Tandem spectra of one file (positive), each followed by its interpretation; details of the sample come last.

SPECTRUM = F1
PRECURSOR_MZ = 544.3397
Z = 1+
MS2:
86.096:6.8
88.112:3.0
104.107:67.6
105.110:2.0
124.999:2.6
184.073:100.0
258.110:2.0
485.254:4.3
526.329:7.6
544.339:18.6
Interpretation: LPC 20:4, C28H50NO7P, [M+H]+; lysophosphatidylcholine by its class-specific fragments. The chain is known only by its carbons and double bonds. RT = 2.5 min Collision energy 30.
Fragment ions: 86.096 C5H12N+ | 104.107 C5H14NO+ | 184.073 C5H15NO4P+ | 526.329 C28H49NO6P+ loss of H2O | 544.339 C28H51NO7P+ precursor

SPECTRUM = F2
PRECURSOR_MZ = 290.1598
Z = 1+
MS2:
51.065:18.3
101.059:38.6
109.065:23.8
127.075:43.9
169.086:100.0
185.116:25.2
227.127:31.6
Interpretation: Ion C13H24NO6+, likely [M+NH4]+ of C13H20O6; structure open. RT = 2.5 min Collision energy 30.
Fragment ions: 101.059 C5H9O2+ | 109.065 C7H9O+ | 127.075 C7H11O2+ | 169.086 C9H13O3+ | 185.116 C10H17O3+ | 227.127 C12H19O4+ loss of CH5NO2

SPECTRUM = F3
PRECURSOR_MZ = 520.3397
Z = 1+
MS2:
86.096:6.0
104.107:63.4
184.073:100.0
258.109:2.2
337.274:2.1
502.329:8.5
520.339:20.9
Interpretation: lysophosphatidylcholine; LPC 18:2; C26H50NO7P; [M+H]+. Double-bond position and branching are not determined. RT = 2.4 min Collision energy 30.
Fragment ions: 86.096 C5H12N+ | 104.107 C5H14NO+ | 184.073 C5H15NO4P+ | 502.329 C26H49NO6P+ loss of H2O | 520.339 C26H51NO7P+ precursor

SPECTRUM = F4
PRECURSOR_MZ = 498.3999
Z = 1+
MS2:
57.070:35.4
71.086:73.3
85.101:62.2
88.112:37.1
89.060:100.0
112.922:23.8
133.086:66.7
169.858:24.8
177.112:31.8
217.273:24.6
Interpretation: The ion is C25H56NO8+. Class: Organooxygen compounds. RT = 2.4 min Collision energy 30.
Fragment ions: 57.070 C4H9+ | 71.086 C5H11+ | 85.101 C6H13+ | 89.060 C4H9O2+ | 133.086 C6H13O3+ | 177.112 C8H17O4+

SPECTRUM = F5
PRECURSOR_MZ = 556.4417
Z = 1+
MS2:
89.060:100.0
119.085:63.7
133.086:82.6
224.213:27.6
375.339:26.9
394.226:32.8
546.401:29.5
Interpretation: Ion C28H62NO9+, likely [M+NH4]+ of C28H58O9; structure open. Class: Organooxygen compounds. RT = 2.5 min Collision energy 30.
Fragment ions: 89.060 C4H9O2+ | 119.085 C9H11+ | 133.086 C6H13O3+
Structure candidates for C28H58O9 [M+NH4]+, most likely first: Octaethylene glycol monododecyl ether, CCCCCCCCCCCCOCCOCCOCCOCCOCCOCCOCCOCCO, p=0.46 | CCCCCCOCCOCCOCCOCCOCCOCCOCCOCCOCCCCCC, p=0.11 | CCCCCCCOCCOCCOCCOCCOCCOCCOCCOCCOCCCCC, p=0.10 | other, p=0.33

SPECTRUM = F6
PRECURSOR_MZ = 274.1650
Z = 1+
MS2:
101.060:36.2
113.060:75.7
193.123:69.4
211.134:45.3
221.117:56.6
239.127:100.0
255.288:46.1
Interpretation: Ion C13H24NO5+, likely [M+NH4]+ of C13H20O5; structure open. RT = 2.4 min Collision energy 30.
Fragment ions: 101.060 C5H9O2+ | 113.060 C6H9O2+ | 193.123 C12H17O2+ loss of CH7NO3 | 221.117 C13H17O3+ loss of 2 H2O + NH3 | 239.127 C13H19O4+ loss of H2O + NH3

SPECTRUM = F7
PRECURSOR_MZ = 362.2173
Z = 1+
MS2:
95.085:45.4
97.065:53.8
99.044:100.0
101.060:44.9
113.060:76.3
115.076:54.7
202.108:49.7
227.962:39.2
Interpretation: The ion is C17H32NO7+. RT = 2.4 min Collision energy 30.
Fragment ions: 95.085 C7H11+ | 97.065 C6H9O+ | 99.044 C5H7O2+ | 101.060 C5H9O2+ | 113.060 C6H9O2+ | 115.076 C6H11O2+ | 202.108 C9H16NO4+

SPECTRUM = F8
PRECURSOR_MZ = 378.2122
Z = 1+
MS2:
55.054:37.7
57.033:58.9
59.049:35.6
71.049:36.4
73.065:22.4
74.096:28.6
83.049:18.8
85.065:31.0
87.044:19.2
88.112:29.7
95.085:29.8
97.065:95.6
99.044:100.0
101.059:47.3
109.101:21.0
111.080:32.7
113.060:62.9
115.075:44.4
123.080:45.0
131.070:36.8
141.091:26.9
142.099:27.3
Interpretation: The ion is C17H32NO8+. RT = 2.5 min Collision energy 30.
Fragment ions: 55.054 C4H7+ | 57.033 C3H5O+ | 59.049 C3H7O+ | 71.049 C4H7O+ | 73.065 C4H9O+ | 83.049 C5H7O+ | 85.065 C5H9O+ | 87.044 C4H7O2+ | 95.085 C7H11+ | 97.065 C6H9O+ | 99.044 C5H7O2+ | 101.059 C5H9O2+ | 109.101 C8H13+ | 111.080 C7H11O+ | 113.060 C6H9O2+ | 115.075 C6H11O2+ | 123.080 C8H11O+ | 131.070 C6H11O3+ | 141.091 C8H13O2+

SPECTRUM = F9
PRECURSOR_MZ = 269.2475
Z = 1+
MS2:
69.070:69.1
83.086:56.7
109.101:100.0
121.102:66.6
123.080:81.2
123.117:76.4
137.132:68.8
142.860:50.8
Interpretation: The ion is C17H33O2+. RT = 2.5 min Collision energy 30.
Fragment ions: 69.070 C5H9+ | 83.086 C6H11+ | 109.101 C8H13+ | 121.102 C9H13+ | 123.080 C8H11O+ | 123.117 C9H15+ | 137.132 C10H17+
Structure candidates for C17H32O2 [M+H]+, most likely first: CCC1(O)CCC2C(C)(C)CCCC2(C)C1CCO, p=0.15 | pentadec-14-enyl acetate, C=CCCCCCCCCCCCCCOC(C)=O, p=0.04 | other, p=0.81

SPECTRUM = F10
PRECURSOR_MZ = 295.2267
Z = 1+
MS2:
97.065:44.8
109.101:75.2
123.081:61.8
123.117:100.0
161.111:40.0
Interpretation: The ion is C18H31O3+. RT = 2.4 min Collision energy 30.
Fragment ions: 97.065 C6H9O+ | 109.101 C8H13+ | 123.081 C8H11O+ | 123.117 C9H15+
Structure candidates for C18H30O3 [M+H]+, most likely first: CCCCC(C)CC1(CC)C=C(CC)C(=CC(=O)OC)O1, p=0.18 | CCCCC(=O)OC(C)CCC1=C(C)C(=O)CCC1(C)C, p=0.05 | colneleic acid, CCCCCC=CC=COC=CCCCCCCC(=O)O, p=0.04 | other, p=0.73

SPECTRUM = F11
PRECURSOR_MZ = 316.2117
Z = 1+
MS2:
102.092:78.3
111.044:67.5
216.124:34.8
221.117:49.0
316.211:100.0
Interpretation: The ion is C16H30NO5+. RT = 2.5 min Collision energy 30.
Fragment ions: 102.092 C5H12NO+ | 111.044 C6H7O2+ | 221.117 C13H17O3+ loss of C3H13NO2 | 316.211 C16H30NO5+ precursor
Structure candidates for C16H29NO5 [M+H]+, most likely first: COC(=O)CCC(=O)OCCN1C(C)(C)CC(O)CC1(C)C, p=0.18 | other, p=0.82

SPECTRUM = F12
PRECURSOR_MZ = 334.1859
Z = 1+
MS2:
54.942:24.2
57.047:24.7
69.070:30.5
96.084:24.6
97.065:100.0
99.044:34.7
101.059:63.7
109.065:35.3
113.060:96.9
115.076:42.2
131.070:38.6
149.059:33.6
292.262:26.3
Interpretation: The ion is C15H28NO7+. RT = 2.5 min Collision energy 30.
Fragment ions: 69.070 C5H9+ | 97.065 C6H9O+ | 99.044 C5H7O2+ | 101.059 C5H9O2+ | 109.065 C7H9O+ | 113.060 C6H9O2+ | 115.076 C6H11O2+ | 131.070 C6H11O3+ | 149.059 C9H9O2+

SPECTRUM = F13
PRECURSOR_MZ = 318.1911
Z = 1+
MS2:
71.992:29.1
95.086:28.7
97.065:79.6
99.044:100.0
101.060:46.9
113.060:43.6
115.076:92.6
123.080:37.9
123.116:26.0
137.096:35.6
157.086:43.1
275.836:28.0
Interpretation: Ion C15H28NO6+, likely [M+NH4]+ of C15H24O6; structure open. RT = 2.4 min Collision energy 30.
Fragment ions: 95.086 C7H11+ | 97.065 C6H9O+ | 99.044 C5H7O2+ | 101.060 C5H9O2+ | 113.060 C6H9O2+ | 115.076 C6H11O2+ | 123.080 C8H11O+ | 123.116 C9H15+ | 137.096 C9H13O+ | 157.086 C8H13O3+

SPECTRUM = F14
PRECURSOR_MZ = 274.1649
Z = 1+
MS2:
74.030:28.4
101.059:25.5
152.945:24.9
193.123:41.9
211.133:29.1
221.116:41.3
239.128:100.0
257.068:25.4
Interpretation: Ion C13H24NO5+, likely [M+NH4]+ of C13H20O5; structure open. RT = 2.3 min Collision energy 30.
Fragment ions: 101.059 C5H9O2+ | 211.133 C12H19O3+ loss of CH5NO2 | 221.116 C13H17O3+ loss of 2 H2O + NH3 | 239.128 C13H19O4+ loss of H2O + NH3

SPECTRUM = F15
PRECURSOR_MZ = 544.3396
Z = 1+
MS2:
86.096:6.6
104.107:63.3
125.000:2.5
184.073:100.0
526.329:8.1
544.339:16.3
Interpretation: Fragments are those of a lysophosphatidylcholine. Mass fits LPC 20:4, C28H50NO7P, as [M+H]+. RT = 2.4 min Collision energy 30.
Fragment ions: 86.096 C5H12N+ | 104.107 C5H14NO+ | 184.073 C5H15NO4P+ | 526.329 C28H49NO6P+ loss of H2O | 544.339 C28H51NO7P+ precursor

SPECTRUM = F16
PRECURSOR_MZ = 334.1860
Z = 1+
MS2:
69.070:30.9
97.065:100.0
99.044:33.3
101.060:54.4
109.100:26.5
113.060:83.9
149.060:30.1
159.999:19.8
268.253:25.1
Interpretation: Ion formula probably C15H28NO7+. RT = 2.3 min Collision energy 30.
Fragment ions: 69.070 C5H9+ | 97.065 C6H9O+ | 99.044 C5H7O2+ | 101.060 C5H9O2+ | 109.100 C8H13+ | 113.060 C6H9O2+ | 149.060 C9H9O2+

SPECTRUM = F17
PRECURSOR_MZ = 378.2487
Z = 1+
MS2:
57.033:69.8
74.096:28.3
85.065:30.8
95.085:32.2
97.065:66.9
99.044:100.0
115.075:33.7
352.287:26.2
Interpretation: The ion is C18H36NO7+. RT = 2.5 min Collision energy 30.
Fragment ions: 57.033 C3H5O+ | 85.065 C5H9O+ | 95.085 C7H11+ | 97.065 C6H9O+ | 99.044 C5H7O2+ | 115.075 C6H11O2+

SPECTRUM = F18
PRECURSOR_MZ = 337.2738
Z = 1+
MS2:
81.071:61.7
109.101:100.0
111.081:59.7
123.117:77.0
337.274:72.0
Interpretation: The ion is C21H37O3+. RT = 2.3 min Collision energy 30.
Fragment ions: 109.101 C8H13+ | 111.081 C7H11O+ | 123.117 C9H15+ | 337.274 C21H37O3+ precursor
Structure candidates, most likely first: Rioprostil, CCCCC(C)(O)CC=CC1C(O)CC(=O)C1CCCCCCCO as [M+H-H2O]+, p=0.25 | CC(C)=CCCC(C)=CCCC1(CO)CCCC12OCCC2CO as [M+H]+, p=0.05 | other, p=0.70

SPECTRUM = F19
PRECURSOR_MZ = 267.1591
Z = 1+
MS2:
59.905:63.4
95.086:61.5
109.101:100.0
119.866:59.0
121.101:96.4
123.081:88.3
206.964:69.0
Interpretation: The ion is C15H23O4+. RT = 2.4 min Collision energy 30.
Fragment ions: 95.086 C7H11+ | 109.101 C8H13+ | 121.101 C9H13+ | 123.081 C8H11O+

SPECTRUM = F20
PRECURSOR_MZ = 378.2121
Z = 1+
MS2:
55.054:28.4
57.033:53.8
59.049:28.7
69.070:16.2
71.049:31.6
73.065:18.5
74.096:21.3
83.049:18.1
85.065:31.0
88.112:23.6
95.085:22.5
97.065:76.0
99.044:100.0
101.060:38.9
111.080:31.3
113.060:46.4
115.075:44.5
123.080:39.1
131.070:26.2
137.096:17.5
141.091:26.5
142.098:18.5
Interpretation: The ion is C17H32NO8+. RT = 2.4 min Collision energy 30.
Fragment ions: 55.054 C4H7+ | 57.033 C3H5O+ | 59.049 C3H7O+ | 69.070 C5H9+ | 71.049 C4H7O+ | 73.065 C4H9O+ | 83.049 C5H7O+ | 85.065 C5H9O+ | 95.085 C7H11+ | 97.065 C6H9O+ | 99.044 C5H7O2+ | 101.060 C5H9O2+ | 111.080 C7H11O+ | 113.060 C6H9O2+ | 115.075 C6H11O2+ | 123.080 C8H11O+ | 131.070 C6H11O3+ | 137.096 C9H13O+ | 141.091 C8H13O2+

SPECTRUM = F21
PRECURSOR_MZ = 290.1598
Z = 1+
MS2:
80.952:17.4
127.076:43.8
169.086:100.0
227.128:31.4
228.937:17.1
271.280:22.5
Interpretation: Ion C13H24NO6+, likely [M+NH4]+ of C13H20O6; structure open. RT = 2.3 min Collision energy 30.
Fragment ions: 127.076 C7H11O2+ | 169.086 C9H13O3+ | 227.128 C12H19O4+ loss of CH5NO2

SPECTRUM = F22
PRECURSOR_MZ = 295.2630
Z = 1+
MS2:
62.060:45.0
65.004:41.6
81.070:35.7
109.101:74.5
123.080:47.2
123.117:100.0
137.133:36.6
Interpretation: The ion is C19H35O2+. RT = 2.4 min Collision energy 30.
Fragment ions: 81.070 C6H9+ | 109.101 C8H13+ | 123.080 C8H11O+ | 123.117 C9H15+ | 137.133 C10H17+

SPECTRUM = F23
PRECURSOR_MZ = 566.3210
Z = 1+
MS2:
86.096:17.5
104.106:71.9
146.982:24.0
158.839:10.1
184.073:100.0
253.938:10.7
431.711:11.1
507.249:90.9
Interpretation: The ion is C28H50NNaO7P+. Class: Glycerophospholipids. RT = 2.4 min Collision energy 30.
Fragment ions: 86.096 C5H12N+ | 104.106 C5H14NO+ | 146.982 C2H5NaO4P+ | 507.249 C25H41NaO7P+ loss of C3H9N

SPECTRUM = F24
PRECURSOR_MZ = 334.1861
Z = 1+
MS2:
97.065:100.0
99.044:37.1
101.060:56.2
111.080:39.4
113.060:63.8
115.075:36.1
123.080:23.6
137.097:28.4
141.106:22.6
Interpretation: The ion is C15H28NO7+. RT = 2.4 min Collision energy 30.
Fragment ions: 97.065 C6H9O+ | 99.044 C5H7O2+ | 101.060 C5H9O2+ | 111.080 C7H11O+ | 113.060 C6H9O2+ | 115.075 C6H11O2+ | 123.080 C8H11O+ | 137.097 C9H13O+

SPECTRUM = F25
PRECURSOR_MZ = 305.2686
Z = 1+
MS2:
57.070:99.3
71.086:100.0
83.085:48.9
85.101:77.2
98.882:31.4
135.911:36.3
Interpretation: Ion C17H37O4+, likely [M+H]+ of C17H36O4; structure open. Class: Organooxygen compounds. RT = 2.4 min Collision energy 30.
Fragment ions: 57.070 C4H9+ | 71.086 C5H11+ | 83.085 C6H11+ | 85.101 C6H13+
Structure candidates for C17H36O4 [M+H]+, most likely first: 2-[2-(2-undecoxyethoxy)ethoxy]ethanol, CCCCCCCCCCCOCCOCCOCCO, p=0.17 | 2-[2-[2-(8-methyldecoxy)ethoxy]ethoxy]ethanol, CCC(C)CCCCCCCOCCOCCOCCO, p=0.13 | other, p=0.70

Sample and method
Instrument: Thermo Orbitrap ID-X Tribrid
Method: positive mode lipidomics, C18
Run type: pooled QC
This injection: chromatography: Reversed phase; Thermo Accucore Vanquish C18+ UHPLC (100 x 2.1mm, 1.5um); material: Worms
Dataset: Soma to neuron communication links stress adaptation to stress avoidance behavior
